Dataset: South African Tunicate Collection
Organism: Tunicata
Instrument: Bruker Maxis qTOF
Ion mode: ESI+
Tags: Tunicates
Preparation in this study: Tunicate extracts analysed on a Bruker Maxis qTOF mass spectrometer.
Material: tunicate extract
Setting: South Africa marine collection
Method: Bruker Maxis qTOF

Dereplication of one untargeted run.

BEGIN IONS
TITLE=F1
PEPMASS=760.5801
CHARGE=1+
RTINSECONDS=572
104.1082 54 C5H14NO+
148.1256 55
150.0791 61
184.0733 999 C5H15NO4P+
185.0728 85
426.3380 71 C21H49NO5P+
477.3045 63
756.5616 62
758.5707 169
760.5832 165 C42H83NO8P+ (precursor)
END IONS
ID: phosphatidylcholine; PC 34:1; C42H82NO8P; [M+H]+. Sum composition; the individual chains are not resolved.

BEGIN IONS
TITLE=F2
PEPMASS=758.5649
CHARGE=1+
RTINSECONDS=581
166.0587 78
168.0762 87
184.0732 999 C5H15NO4P+
185.0769 80
333.1691 56
335.2250 59
337.2819 56
359.2360 57
756.5403 75
758.5650 272 C42H81NO8P+ (precursor)
END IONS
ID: [M+H]+ of PC 34:2, C42H80NO8P (rule-based lipid annotation). Sum composition; the individual chains are not resolved.

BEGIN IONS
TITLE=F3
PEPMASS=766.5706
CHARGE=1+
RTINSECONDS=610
168.0779 143 C5H15NO3P+
184.0742 999 C5H15NO4P+
185.0770 73
311.2892 82
361.2747 77 C23H37O3+
505.3662 70 C27H54O6P+
763.6210 101
764.5144 75
764.6056 114
766.5712 232 C44H81NO7P+ (precursor)
END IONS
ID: [M+H]+ of PC O-36:5, C44H80NO7P (rule-based lipid annotation). Only the total of carbons and double bonds is known.

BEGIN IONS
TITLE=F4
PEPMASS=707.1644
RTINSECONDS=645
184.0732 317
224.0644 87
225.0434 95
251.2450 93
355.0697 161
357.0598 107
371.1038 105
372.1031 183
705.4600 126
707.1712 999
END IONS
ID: Not annotated.

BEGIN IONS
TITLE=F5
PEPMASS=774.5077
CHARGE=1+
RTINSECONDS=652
168.0778 267 C5H15NO3P+
184.0718 999
242.1544 155 C16H20NO+
288.1562 209 C10H27NO6P+
295.1199 143
381.3251 141
714.5005 207
772.5013 176
772.6113 200
774.5113 756 C44H73NO8P+ (precursor)
END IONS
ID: phosphatidylcholine; PC 36:8; C44H72NO8P; [M+H]+.

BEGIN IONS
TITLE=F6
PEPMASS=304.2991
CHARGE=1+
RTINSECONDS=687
91.0535 71 C7H7+
137.0966 34
212.2373 156 C14H30N+ loss of C7H8
262.2899 34
302.1415 64
302.2532 31
304.2995 999 C21H38N+ (precursor)
END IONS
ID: Composition C21H38N+; not identified further. Likely class: Benzene and substituted derivatives. Confidence 1.00.

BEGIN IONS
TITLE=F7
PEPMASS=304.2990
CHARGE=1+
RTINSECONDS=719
91.0541 145 C7H7+
210.1796 45
212.2377 370 C14H30N+ loss of C7H8
213.2383 76
302.1293 39
304.2982 999 C21H38N+ (precursor)
END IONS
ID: [M]+ of C21H38N: Benzododecinium, CCCCCCCCCCCC[N+](C)(C)Cc1ccccc1, or an isomer much like it. Likely class: Benzene and substituted derivatives. Confidence 0.96.
Ranked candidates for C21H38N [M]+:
Benzododecinium, CCCCCCCCCCCC[N+](C)(C)Cc1ccccc1 (0.96)
other (0.04)
